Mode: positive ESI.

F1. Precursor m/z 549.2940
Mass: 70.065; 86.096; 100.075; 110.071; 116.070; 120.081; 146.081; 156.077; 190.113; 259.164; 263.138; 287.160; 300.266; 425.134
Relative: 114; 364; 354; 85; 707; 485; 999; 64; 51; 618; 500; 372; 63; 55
ion: C4H8N+; C5H12N+; C5H10NO+; C5H8N3+; C5H10NO2+; C8H10N+; C6H12NO3+; C6H10N3O2+; -; C12H23N2O4+; C14H19N2O3+; C13H23N2O5+; -; -
Identity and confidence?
Ion C27H41N4O8+, likely [M+H]+ of C27H40N4O8; structure open. Likely class: Carboxylic acids and derivatives. Confidence 0.97. tR 189 s.

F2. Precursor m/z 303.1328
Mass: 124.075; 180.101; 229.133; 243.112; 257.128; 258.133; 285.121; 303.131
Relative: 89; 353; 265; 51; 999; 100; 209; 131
ion: C7H10NO+ (C9H9NO3 lost); C10H14NO2+ (C6H5NO2 lost); C14H17N2O+ (C2H2O3 lost); C14H15N2O2+ (C2H4O2 lost); C15H17N2O2+ (CH2O2 lost); -; -; C16H19N2O4+ precursor
Annotation?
Ion C16H19N2O4+, likely [M+H]+ of C16H18N2O4; structure open. Confidence 0.93. tR 214 s.
Candidates for C16H18N2O4 [M+H]+, with the chance of each: C=CC1=C(C)C(=CC2=C(C)C(CCC(=O)O)C(=O)N2)NC1=O: 17%; other: 83%

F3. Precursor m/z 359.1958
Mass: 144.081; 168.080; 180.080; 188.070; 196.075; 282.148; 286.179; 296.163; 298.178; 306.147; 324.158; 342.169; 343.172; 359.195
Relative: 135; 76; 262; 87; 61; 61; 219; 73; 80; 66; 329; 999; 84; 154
ion: C10H10N+; C12H10N+ (C8H17NO4 lost); C13H10N+ (C7H17NO4 lost); C11H10NO2+ (C9H17NO2 lost); C13H10NO+ (C7H17NO3 lost); C18H20NO2+ (C2H7NO2 lost); C18H24NO2+ (C2H3NO2 lost); C19H22NO2+ (CH5NO2 lost); C19H24NO2+ (CH3NO2 lost); C20H20NO2+ (2 H2O + NH3 lost); C20H22NO3+ (H2O + NH3 lost); C20H24NO4+ (NH3 lost); -; C20H27N2O4+ precursor
What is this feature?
Ion C20H27N2O4+, likely [M+H]+ of C20H26N2O4; structure open. Confidence 0.89. tR 212 s.
Candidates for C20H26N2O4 [M+H]+, with the chance of each: O=C(O)CCCCCCCC1NC(C(=O)O)Cc2c1[nH]c1ccccc21 (in silico): 17%; other: 83%

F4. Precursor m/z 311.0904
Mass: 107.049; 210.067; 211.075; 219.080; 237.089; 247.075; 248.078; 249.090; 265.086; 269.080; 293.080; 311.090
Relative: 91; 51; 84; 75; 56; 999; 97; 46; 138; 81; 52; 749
ion: C7H7O+; -; C14H11O2+ (C4H4O3 lost); C16H11O+ (C2H4O4 lost); -; C17H11O2+ (CH2O2 + H2O lost); -; C17H13O2+ (CH2O3 lost); C17H13O3+ (CH2O2 lost); C16H13O4+ (C2H2O lost); C18H13O4+ (H2O lost); C18H15O5+ precursor
Best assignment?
Ion C18H15O5+, likely [M+H]+ of C18H14O5; structure open. Confidence 0.96. tR 191 s.

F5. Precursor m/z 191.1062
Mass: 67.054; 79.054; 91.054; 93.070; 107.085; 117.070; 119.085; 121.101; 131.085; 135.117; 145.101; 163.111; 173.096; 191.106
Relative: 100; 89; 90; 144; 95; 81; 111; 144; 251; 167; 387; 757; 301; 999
ion: C5H7+ (C7H8O2 lost); C6H7+ (C6H8O2 lost); C7H7+ (C5H8O2 lost); C7H9+ (C5H6O2 lost); C8H11+ (C4H4O2 lost); C9H9+ (C3H6O2 lost); C9H11+ (C3H4O2 lost); C9H13+ (C3H2O2 lost); C10H11+ (C2H4O2 lost); C10H15+ (C2O2 lost); C11H13+ (CH2O2 lost); C11H15O+ (CO lost); C12H13O+ (H2O lost); C12H15O2+ precursor
What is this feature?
Ion formula C12H15O2+; adduct and structure open. Confidence 1.00. tR 210 s.

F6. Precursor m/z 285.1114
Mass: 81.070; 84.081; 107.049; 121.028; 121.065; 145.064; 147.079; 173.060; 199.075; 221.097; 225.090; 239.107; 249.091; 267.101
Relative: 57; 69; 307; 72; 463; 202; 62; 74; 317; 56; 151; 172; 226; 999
ion: C6H9+; -; C7H7O+ (C10H10O3 lost); C7H5O2+ (C10H12O2 lost); C8H9O+ (C9H8O3 lost); C10H9O+ (C7H8O3 lost); C10H11O+ (C7H6O3 lost); C11H9O2+ (C6H8O2 lost); C13H11O2+ (C4H6O2 lost); -; C15H13O2+ (C2H4O2 lost); C16H15O2+ (CH2O2 lost); C17H13O2+ (2 H2O lost); C17H15O3+ (H2O lost)
Identity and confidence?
Ion C17H17O4+, likely [M+H]+ of C17H16O4; structure open. Confidence 0.94. tR 189 s.

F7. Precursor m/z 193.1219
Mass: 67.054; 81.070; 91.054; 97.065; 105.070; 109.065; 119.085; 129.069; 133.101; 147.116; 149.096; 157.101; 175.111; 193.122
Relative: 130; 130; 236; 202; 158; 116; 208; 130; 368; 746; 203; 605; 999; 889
ion: C5H7+ (C7H10O2 lost); C6H9+ (C6H8O2 lost); C7H7+ (C5H10O2 lost); C6H9O+ (C6H8O lost); C8H9+ (C4H8O2 lost); C7H9O+ (C5H8O lost); C9H11+ (C3H6O2 lost); C10H9+ (C2H8O2 lost); C10H13+ (C2H4O2 lost); C11H15+ (CH2O2 lost); C10H13O+ (C2H4O lost); C12H13+ (2 H2O lost); C12H15O+ (H2O lost); C12H17O2+ precursor
What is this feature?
Ion formula C12H17O2+; adduct and structure open. Confidence 1.00. tR 200 s.

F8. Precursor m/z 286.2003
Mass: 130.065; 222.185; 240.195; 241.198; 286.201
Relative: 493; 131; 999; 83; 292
ion: C9H8N+ (C6H20O4 lost); C14H24NO+ (CH2O2 + H2O lost); C14H26NO2+ (CH2O2 lost); -; C15H28NO4+ precursor
Annotation?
Ion formula C15H28NO4+; adduct and structure open. Likely class: Carboxylic acids and derivatives. Confidence 0.98. tR 193 s.

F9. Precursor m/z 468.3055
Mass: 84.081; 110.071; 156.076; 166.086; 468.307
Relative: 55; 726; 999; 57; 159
ion: C5H10N+; C5H8N3+; C6H10N3O2+; C9H12NO2+; C24H42N3O6+ precursor
Which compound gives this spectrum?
Ion formula C24H42N3O6+; adduct and structure open. Likely class: Carboxylic acids and derivatives. Confidence 1.00. tR 205 s.

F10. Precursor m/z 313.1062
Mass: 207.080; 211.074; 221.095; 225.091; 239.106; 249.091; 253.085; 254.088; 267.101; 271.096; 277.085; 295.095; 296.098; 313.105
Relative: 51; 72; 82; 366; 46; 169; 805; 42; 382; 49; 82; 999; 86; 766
ion: C15H11O+ (C3H6O4 lost); C14H11O2+ (C4H6O3 lost); C16H13O+ (C2H4O4 lost); C15H13O2+ (C3H4O3 lost); C16H15O2+ (C2H2O3 lost); C17H13O2+ (CH2O2 + H2O lost); C16H13O3+ (C2H4O2 lost); -; C17H15O3+ (CH2O2 lost); C16H15O4+ (C2H2O lost); C18H13O3+ (2 H2O lost); C18H15O4+ (H2O lost); -; C18H17O5+ precursor
Best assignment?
Ion C18H17O5+, likely [M+H]+ of C18H16O5; structure open. Confidence 0.90. tR 203 s.

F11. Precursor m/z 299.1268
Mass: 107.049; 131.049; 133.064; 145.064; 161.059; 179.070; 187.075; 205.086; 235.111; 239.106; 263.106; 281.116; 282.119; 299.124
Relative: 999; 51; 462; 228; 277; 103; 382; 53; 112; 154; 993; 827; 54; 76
ion: C7H7O+ (C11H12O3 lost); -; C9H9O+ (C9H10O3 lost); C10H9O+ (C8H10O3 lost); C10H9O2+ (C8H10O2 lost); C10H11O3+ (C8H8O lost); C12H11O2+ (C6H8O2 lost); C12H13O3+ (C6H6O lost); C17H15O+ (CH2O2 + H2O lost); C16H15O2+ (C2H4O2 lost); C18H15O2+ (2 H2O lost); C18H17O3+ (H2O lost); -; C18H19O4+ precursor
Annotation?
Neutral formula C18H18O4 ([M+H]+); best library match Enterolactone, SMILES O=C1OCC(Cc2cccc(O)c2)C1Cc1cccc(O)c1. (Lignans, neolignans and related compounds > Furanoid lignans). tR 196 s.

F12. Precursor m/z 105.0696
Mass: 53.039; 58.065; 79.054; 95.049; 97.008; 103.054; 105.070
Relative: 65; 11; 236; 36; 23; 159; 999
ion: C4H5+ (C4H4 lost); -; C6H7+ (C2H2 lost); -; -; -; C8H9+ precursor
What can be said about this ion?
Ion formula C8H9+; adduct and structure open. Confidence 1.00. tR 202 s.

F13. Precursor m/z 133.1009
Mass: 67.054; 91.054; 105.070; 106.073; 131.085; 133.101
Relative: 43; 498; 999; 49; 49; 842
ion: C5H7+ (C5H6 lost); C7H7+ (C3H6 lost); C8H9+ (C2H4 lost); -; -; C10H13+ precursor
What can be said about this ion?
Ion formula C10H13+; adduct and structure open. Confidence 1.00. tR 191 s.

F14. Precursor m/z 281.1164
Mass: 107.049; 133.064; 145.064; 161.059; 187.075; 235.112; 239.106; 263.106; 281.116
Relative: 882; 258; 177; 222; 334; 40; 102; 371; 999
ion: C7H7O+ (C11H10O2 lost); C9H9O+ (C9H8O2 lost); C10H9O+ (C8H8O2 lost); C10H9O2+ (C8H8O lost); C12H11O2+ (C6H6O lost); C17H15O+ (CH2O2 lost); C16H15O2+ (C2H2O lost); C18H15O2+ (H2O lost); C18H17O3+ precursor
Best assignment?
Ion formula C18H17O3+; adduct and structure open. Confidence 1.00. tR 195 s.

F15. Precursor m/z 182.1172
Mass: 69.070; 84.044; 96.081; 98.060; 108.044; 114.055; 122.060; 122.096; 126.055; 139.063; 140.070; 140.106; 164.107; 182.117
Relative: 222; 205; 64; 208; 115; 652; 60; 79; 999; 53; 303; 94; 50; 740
ion: C5H9+ (C5H7NO2 lost); C4H6NO+ (C6H10O lost); C6H10N+ (C4H6O2 lost); C5H8NO+ (C5H8O lost); C6H6NO+ (C4H10O lost); C5H8NO2+ (C5H8 lost); C7H8NO+ (C3H8O lost); C8H12N+ (C2H4O2 lost); C6H8NO2+ (C4H8 lost); -; C7H10NO2+ (C3H6 lost); C8H14NO+ (C2H2O lost); C10H14NO+ (H2O lost); C10H16NO2+ precursor
Annotation?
Ion formula C10H16NO2+; adduct and structure open. Confidence 1.00. tR 195 s.

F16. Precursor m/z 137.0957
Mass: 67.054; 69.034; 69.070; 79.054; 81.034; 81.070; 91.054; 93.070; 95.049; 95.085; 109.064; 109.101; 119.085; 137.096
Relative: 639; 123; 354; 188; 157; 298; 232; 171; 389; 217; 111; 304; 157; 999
ion: C5H7+ (C4H6O lost); C4H5O+ (C5H8 lost); C5H9+ (C4H4O lost); C6H7+ (C3H6O lost); C5H5O+ (C4H8 lost); C6H9+ (C3H4O lost); C7H7+ (C2H6O lost); C7H9+ (C2H4O lost); C6H7O+ (C3H6 lost); C7H11+ (C2H2O lost); C7H9O+ (C2H4 lost); C8H13+ (CO lost); C9H11+ (H2O lost); C9H13O+ precursor
Identity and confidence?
Ion formula C9H13O+; adduct and structure open. Confidence 1.00. tR 207 s.

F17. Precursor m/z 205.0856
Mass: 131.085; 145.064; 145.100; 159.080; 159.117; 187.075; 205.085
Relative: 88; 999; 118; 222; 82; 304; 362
ion: C10H11+ (C2H2O3 lost); C10H9O+ (C2H4O2 lost); -; C11H11O+ (CH2O2 lost); -; C12H11O2+ (H2O lost); C12H13O3+ precursor
Which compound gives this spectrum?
Ion formula C12H13O3+; adduct and structure open. Confidence 1.00. tR 197 s.

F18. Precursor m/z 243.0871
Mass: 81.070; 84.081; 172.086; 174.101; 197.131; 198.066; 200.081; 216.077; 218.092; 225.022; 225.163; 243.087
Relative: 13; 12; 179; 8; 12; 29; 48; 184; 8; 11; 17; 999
ion: -; -; C10H10N3+ (C2HNO2 lost); -; -; C11H8N3O+ (CH3NO lost); C11H10N3O+ (HNCO lost); C11H10N3O2+ (HCN lost); -; -; -; C12H11N4O2+ precursor
What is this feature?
Best structure, with high confidence: lumichrome, Cc1cc2nc3[nH]c(=O)[nH]c(=O)c3nc2cc1C (C12H10N4O2, [M+H]+). Likely class: Pteridines and derivatives. Confidence 0.94. tR 194 s.
Candidates for C12H10N4O2 [M+H]+, with the chance of each: lumichrome, Cc1cc2nc3[nH]c(=O)[nH]c(=O)c3nc2cc1C: 94%; other: 6%

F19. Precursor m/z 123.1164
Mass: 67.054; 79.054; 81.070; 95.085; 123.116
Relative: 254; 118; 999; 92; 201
ion: C5H7+ (C4H8 lost); C6H7+ (C3H8 lost); C6H9+ (C3H6 lost); C7H11+ (C2H4 lost); C9H15+ precursor
Best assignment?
Ion formula C9H15+; adduct and structure open. Confidence 1.00. tR 201 s.

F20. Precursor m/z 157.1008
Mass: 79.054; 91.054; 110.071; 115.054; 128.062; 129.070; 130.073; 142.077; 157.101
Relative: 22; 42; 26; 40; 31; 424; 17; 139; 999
ion: C6H7+ (C6H6 lost); C7H7+ (C5H6 lost); -; C9H7+ (C3H6 lost); -; C10H9+ (C2H4 lost); -; C11H10+•; C12H13+ precursor
Annotation?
Ion formula C12H13+; adduct and structure open. Confidence 1.00. tR 201 s.

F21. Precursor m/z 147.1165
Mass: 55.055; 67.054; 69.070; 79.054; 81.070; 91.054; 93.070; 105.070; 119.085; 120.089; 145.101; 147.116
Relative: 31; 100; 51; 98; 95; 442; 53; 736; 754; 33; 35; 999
ion: C4H7+ (C7H8 lost); C5H7+ (C6H8 lost); C5H9+ (C6H6 lost); C6H7+ (C5H8 lost); C6H9+ (C5H6 lost); C7H7+ (C4H8 lost); C7H9+ (C4H6 lost); C8H9+ (C3H6 lost); C9H11+ (C2H4 lost); -; -; C11H15+ precursor
Annotation?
Ion formula C11H15+; adduct and structure open. Confidence 1.00. tR 200 s.

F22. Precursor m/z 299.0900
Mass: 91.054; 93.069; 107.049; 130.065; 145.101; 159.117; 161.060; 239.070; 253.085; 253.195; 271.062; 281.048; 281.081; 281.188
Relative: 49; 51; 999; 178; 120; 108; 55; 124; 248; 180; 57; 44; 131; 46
ion: C7H7+; C7H9+; C7H7O+ (C10H8O4 lost); -; -; -; C10H9O2+ (C7H6O3 lost); C15H11O3+ (C2H4O2 lost); C16H13O3+ (CH2O2 lost); -; -; -; C17H13O4+ (H2O lost); -
What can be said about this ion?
Ion formula probably C17H15O5+. Confidence 0.53. tR 212 s.

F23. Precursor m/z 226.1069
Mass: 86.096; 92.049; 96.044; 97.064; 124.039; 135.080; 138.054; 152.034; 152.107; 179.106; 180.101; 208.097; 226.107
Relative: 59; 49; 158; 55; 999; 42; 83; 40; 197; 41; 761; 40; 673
ion: C5H12N+ (C6H4O4 lost); C6H6N+ (C5H10O4 lost); C5H6NO+ (C6H10O3 lost); C6H9O+ (C5H7NO3 lost); C6H6NO2+ (C5H10O2 lost); C9H11O+ (C2H5NO3 lost); C7H8NO2+ (C4H8O2 lost); C7H6NO3+ (C4H10O lost); C9H14NO+ (C2H2O3 lost); -; C10H14NO2+ (CH2O2 lost); C11H14NO3+ (H2O lost); C11H16NO4+ precursor
What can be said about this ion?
Ion C11H16NO4+, likely [M+H]+ of C11H15NO4; structure open. Likely class: Carboxylic acids and derivatives. Confidence 0.96. tR 192 s.
Candidates for C11H15NO4 [M+H]+, with the chance of each: Furoyl-leucine, CC(C)CC(NC(=O)c1ccco1)C(=O)O: 15%; C=C=CC(=O)C(=O)NC(CC(C)C)C(=O)O (in silico): 6%; other: 79%

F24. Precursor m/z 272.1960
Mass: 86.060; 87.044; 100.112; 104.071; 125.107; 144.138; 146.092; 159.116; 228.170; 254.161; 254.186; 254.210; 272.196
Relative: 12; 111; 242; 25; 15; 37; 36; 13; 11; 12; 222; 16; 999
ion: C4H8NO+ (C9H18N2O2 lost); C4H7O2+ (C9H19N3O lost); C6H14N+ (C7H12N2O3 lost); C4H10NO2+ (C9H16N2O lost); C7H13N2+ (C6H13NO3 lost); C8H18NO+ (C5H8N2O2 lost); C5H12N3O2+ (C8H14O lost); C12H15+ (CH11N3O3 lost); C11H22N3O2+ (C2H4O lost); -; C13H24N3O2+ (H2O lost); -; C13H26N3O3+ precursor
What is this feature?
Ion formula probably C13H26N3O3+. Confidence 0.82. tR 194 s.

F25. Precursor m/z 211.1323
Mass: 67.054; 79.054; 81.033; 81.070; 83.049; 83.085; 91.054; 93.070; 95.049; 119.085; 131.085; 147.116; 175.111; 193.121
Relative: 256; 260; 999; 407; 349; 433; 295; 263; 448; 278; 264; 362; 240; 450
ion: C5H7+ (C7H12O3 lost); C6H7+ (C6H12O3 lost); C5H5O+ (C7H14O2 lost); C6H9+ (C6H10O3 lost); C5H7O+ (C7H12O2 lost); C6H11+ (C6H8O3 lost); C7H7+ (C5H12O3 lost); C7H9+ (C5H10O3 lost); C6H7O+ (C6H12O2 lost); C9H11+ (C3H8O3 lost); C10H11+ (C2H8O3 lost); C11H15+ (CH2O2 + H2O lost); C12H15O+ (2 H2O lost); C12H17O2+ (H2O lost)
Identity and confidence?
Ion formula C12H19O3+; adduct and structure open. Confidence 1.00. tR 205 s.
Candidates for C12H18O3 [M+H]+, with the chance of each: 2-furan-octanoic acid, O=C(O)CCCCCCCc1ccco1: 47%; other: 53%

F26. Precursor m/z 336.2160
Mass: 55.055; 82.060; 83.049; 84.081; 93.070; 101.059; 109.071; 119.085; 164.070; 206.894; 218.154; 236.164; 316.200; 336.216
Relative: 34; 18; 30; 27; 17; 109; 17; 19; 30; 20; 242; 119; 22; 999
ion: C4H7+; -; C5H7O+; C5H10N+; C7H9+; C5H9O2+; -; C9H11+; C9H10NO2+ (C10H20O2 lost); -; C14H20NO+ (C5H10O3 lost); C14H22NO2+ (C5H8O2 lost); -; C19H30NO4+ precursor
What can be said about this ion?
Ion formula C19H30NO4+; adduct and structure open. Confidence 0.99. tR 199 s.

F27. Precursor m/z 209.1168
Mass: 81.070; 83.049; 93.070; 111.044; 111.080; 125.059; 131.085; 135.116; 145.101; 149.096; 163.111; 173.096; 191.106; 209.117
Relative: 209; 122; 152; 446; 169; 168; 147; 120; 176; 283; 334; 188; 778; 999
ion: C6H9+ (C6H8O3 lost); C5H7O+ (C7H10O2 lost); C7H9+ (C5H8O3 lost); C6H7O2+ (C6H10O lost); C7H11O+ (C5H6O2 lost); C7H9O2+ (C5H8O lost); C10H11+ (C2H6O3 lost); C10H15+ (C2H2O3 lost); C11H13+ (CH2O2 + H2O lost); C10H13O+ (C2H4O2 lost); C11H15O+ (CH2O2 lost); C12H13O+ (2 H2O lost); C12H15O2+ (H2O lost); C12H17O3+ precursor
Best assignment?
Ion formula C12H17O3+; adduct and structure open. Confidence 1.00. tR 210 s.

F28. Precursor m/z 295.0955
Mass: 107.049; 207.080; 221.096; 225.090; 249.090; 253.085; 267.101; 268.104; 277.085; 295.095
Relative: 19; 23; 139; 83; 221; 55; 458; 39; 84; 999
ion: C7H7O+ (C11H8O3 lost); C15H11O+ (C3H4O3 lost); C16H13O+ (C2H2O3 lost); C15H13O2+ (C3H2O2 lost); C17H13O2+ (CH2O2 lost); C16H13O3+ (C2H2O lost); C17H15O3+ (CO lost); -; C18H13O3+ (H2O lost); C18H15O4+ precursor
Annotation?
Ion formula C18H15O4+; adduct and structure open. Confidence 1.00. tR 204 s.

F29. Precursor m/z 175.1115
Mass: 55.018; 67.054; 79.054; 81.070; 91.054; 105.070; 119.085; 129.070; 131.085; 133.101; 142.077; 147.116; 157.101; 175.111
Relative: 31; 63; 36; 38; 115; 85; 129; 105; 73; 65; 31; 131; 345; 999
ion: C3H3O+ (C9H12 lost); C5H7+ (C7H8O lost); C6H7+ (C6H8O lost); C6H9+ (C6H6O lost); C7H7+ (C5H8O lost); C8H9+ (C4H6O lost); C9H11+ (C3H4O lost); C10H9+ (C2H6O lost); C10H11+ (C2H4O lost); C10H13+ (C2H2O lost); -; C11H15+ (CO lost); C12H13+ (H2O lost); C12H15O+ precursor
Best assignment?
Ion formula C12H15O+; adduct and structure open. Confidence 1.00. tR 201 s.

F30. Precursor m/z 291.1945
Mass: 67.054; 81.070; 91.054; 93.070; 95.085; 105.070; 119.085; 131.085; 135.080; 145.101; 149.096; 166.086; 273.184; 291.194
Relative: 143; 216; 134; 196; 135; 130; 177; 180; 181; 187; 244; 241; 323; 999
ion: C5H7+; C6H9+; C7H7+; C7H9+ (C11H18O3 lost); C7H11+ (C11H16O3 lost); C8H9+ (C10H18O3 lost); C9H11+ (C9H16O3 lost); C10H11+ (C8H16O3 lost); C9H11O+ (C9H16O2 lost); C11H13+ (C7H14O3 lost); C10H13O+ (C8H14O2 lost); -; C18H25O2+ (H2O lost); C18H27O3+ precursor
What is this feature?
Ion formula C18H27O3+; adduct and structure open. Confidence 0.97. tR 211 s.

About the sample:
Source: Mus musculus
MS platform: Q Exactive
Sample: sleep: ad libitum; treatment: BBS (control); material: stool; latitude and longitude as deposited: 42.06 N, 87.67 W; extract: methanol-water (1:1); time: post stress; method: C18 reverse phase, positive mode, Q Exactive; strain: C57BL/6N
Study: ONR Primary - Stool
MassIVE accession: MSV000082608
